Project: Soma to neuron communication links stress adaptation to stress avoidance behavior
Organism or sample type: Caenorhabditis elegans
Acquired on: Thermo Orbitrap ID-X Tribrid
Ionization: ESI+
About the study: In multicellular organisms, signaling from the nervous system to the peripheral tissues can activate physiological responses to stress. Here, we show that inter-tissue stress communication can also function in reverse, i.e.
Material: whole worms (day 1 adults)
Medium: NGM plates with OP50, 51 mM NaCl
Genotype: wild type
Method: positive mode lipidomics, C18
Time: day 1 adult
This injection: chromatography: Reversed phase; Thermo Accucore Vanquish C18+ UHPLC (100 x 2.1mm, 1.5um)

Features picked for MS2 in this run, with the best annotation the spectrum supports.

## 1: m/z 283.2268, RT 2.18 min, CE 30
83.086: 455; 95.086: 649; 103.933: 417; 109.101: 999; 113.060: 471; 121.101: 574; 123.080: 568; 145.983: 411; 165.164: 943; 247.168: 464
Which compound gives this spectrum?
Composition C17H31O3+; not identified further. Confidence 0.97.
Peak formulas, by exact mass: 165.164 = C12H21+; 123.080 = C8H11O+; 121.101 = C9H13+; 113.060 = C6H9O2+; 109.101 = C8H13+; 95.086 = C7H11+; 83.086 = C6H11+

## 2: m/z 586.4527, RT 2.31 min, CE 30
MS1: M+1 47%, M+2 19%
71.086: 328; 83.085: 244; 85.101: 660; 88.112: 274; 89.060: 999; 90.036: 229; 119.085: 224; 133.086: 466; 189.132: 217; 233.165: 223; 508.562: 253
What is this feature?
Composition C29H64NO10+; not identified further. Class: Organooxygen compounds. Confidence 0.96.
Peak formulas, by exact mass: 133.086 = C6H13O3+; 119.085 = C9H11+; 89.060 = C4H9O2+; 85.101 = C6H13+; 83.085 = C6H11+; 71.086 = C5H11+

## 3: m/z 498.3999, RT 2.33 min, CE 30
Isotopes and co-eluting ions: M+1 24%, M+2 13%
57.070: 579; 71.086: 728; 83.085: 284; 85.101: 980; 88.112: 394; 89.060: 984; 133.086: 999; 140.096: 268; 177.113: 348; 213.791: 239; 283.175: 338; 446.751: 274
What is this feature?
Composition C25H56NO8+; not identified further. Class: Organooxygen compounds. Confidence 1.00.
Peak formulas, by exact mass: 283.175 = C12H27O7+; 177.113 = C8H17O4+; 133.086 = C6H13O3+; 89.060 = C4H9O2+; 85.101 = C6H13+; 83.085 = C6H11+; 71.086 = C5H11+; 57.070 = C4H9+

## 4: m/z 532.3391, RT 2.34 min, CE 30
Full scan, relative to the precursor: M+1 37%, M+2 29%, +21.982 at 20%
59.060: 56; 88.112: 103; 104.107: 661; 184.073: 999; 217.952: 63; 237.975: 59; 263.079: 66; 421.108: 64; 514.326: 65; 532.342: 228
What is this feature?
Level 3: LPC 19:3 | C27H50NO7P | [M+H]+.
Peak formulas, by exact mass: 532.342 = C27H51NO7P+ precursor; 184.073 = C5H15NO4P+; 104.107 = C5H14NO+; 88.112 = C5H14N+

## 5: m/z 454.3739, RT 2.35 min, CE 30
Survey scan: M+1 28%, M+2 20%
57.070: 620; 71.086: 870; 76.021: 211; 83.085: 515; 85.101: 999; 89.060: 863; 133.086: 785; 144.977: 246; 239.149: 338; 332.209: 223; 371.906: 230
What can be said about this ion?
Likely formula C23H48O7 ([M+NH4]+, ion C23H52NO7+). Class: Organooxygen compounds. Confidence 0.96.
Peak formulas, by exact mass: 239.149 = C10H23O6+; 133.086 = C6H13O3+; 89.060 = C4H9O2+; 85.101 = C6H13+; 83.085 = C6H11+; 71.086 = C5H11+; 57.070 = C4H9+
Candidates for C23H48O7 [M+NH4]+, with the chance of each: CCCCCCCCCCOCC(C)OCCOCCOCCOCCOCCO (in silico) 0.17; other 0.83

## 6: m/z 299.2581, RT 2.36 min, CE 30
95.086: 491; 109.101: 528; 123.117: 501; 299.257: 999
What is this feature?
Composition C18H35O3+; not identified further. Confidence 0.99.
Peak formulas, by exact mass: 299.257 = C18H35O3+ precursor; 123.117 = C9H15+; 109.101 = C8H13+; 95.086 = C7H11+

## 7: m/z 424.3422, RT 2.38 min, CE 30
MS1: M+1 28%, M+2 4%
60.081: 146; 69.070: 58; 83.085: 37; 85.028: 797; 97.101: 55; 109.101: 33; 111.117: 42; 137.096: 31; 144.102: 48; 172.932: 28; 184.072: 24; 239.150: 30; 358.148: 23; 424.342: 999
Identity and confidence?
Composition C25H46NO4+; not identified further. Class: Fatty Acyls. Confidence 1.00.
Peak formulas, by exact mass: 424.342 = C25H46NO4+ precursor; 144.102 = C7H14NO2+; 111.117 = C8H15+; 109.101 = C8H13+; 97.101 = C7H13+; 85.028 = C4H5O2+; 83.085 = C6H11+; 69.070 = C5H9+; 60.081 = C3H10N+

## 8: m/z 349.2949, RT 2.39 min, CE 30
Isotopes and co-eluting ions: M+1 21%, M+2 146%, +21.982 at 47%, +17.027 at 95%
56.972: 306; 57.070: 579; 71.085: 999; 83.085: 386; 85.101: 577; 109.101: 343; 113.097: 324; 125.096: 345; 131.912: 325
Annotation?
Likely formula C19H40O5 ([M+H]+, ion C19H41O5+). Confidence 0.90.
Peak formulas, by exact mass: 125.096 = C8H13O+; 109.101 = C8H13+; 85.101 = C6H13+; 83.085 = C6H11+; 71.085 = C5H11+; 57.070 = C4H9+

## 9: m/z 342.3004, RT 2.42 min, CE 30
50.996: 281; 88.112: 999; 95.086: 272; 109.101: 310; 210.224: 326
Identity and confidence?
Composition C20H40NO3+; not identified further. Confidence 1.00.
Peak formulas, by exact mass: 109.101 = C8H13+; 88.112 = C5H14N+

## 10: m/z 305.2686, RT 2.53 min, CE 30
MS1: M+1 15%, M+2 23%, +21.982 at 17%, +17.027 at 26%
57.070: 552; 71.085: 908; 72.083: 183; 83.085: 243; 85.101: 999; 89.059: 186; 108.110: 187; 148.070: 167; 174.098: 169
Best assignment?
Likely formula C17H36O4 ([M+H]+, ion C17H37O4+). Confidence 0.96.
Peak formulas, by exact mass: 85.101 = C6H13+; 83.085 = C6H11+; 71.085 = C5H11+; 57.070 = C4H9+
Candidates for C17H36O4 [M+H]+, with the chance of each: 2-[2-(2-undecoxyethoxy)ethoxy]ethanol, CCCCCCCCCCCOCCOCCOCCO 0.17; 2-[2-[2-(8-methyldecoxy)ethoxy]ethoxy]ethanol, CCC(C)CCCCCCCOCCOCCOCCO 0.13; other 0.70

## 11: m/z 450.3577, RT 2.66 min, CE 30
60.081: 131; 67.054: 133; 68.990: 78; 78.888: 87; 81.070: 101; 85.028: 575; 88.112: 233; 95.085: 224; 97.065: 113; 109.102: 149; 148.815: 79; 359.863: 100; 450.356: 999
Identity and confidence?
Composition C27H48NO4+; not identified further. Class: Fatty Acyls. Confidence 1.00.
Peak formulas, by exact mass: 450.356 = C27H48NO4+ precursor; 109.102 = C8H13+; 97.065 = C6H9O+; 95.085 = C7H11+; 88.112 = C5H14N+; 85.028 = C4H5O2+; 81.070 = C6H9+; 67.054 = C5H7+; 60.081 = C3H10N+

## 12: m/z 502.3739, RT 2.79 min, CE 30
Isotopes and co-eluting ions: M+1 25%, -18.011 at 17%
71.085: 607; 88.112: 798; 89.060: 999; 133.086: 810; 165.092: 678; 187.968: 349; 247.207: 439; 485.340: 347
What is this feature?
Composition C27H52NO7+; not identified further. Confidence 0.99.
Peak formulas, by exact mass: 165.092 = C10H13O2+; 71.085 = C5H11+
